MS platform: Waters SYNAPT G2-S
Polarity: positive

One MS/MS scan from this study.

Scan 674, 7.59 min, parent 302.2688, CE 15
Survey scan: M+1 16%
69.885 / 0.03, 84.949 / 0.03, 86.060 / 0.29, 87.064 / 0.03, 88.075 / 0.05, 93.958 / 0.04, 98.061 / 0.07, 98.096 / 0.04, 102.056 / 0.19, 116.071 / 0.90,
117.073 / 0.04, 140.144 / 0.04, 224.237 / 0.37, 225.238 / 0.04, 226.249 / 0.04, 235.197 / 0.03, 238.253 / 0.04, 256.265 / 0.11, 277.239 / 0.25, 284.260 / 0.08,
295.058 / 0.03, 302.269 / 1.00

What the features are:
674 (302.2688): Ion formula probably C17H36NO3+.
Peaks: 86.060 C4H8NO+; 88.075 C4H10NO+; 98.096 C6H12N+; 102.056 C4H8NO2+; 116.071 C5H10NO2+ (loss of C12H26O); 140.144 C9H18N+ (loss of C8H18O3); 224.237 C15H30N+ (loss of C2H6O3); 238.253 C16H32N+ (loss of CH2O2 + H2O); 256.265 C16H34NO+ (loss of CH2O2); 284.260 C17H34NO2+ (loss of H2O); 302.269 precursor
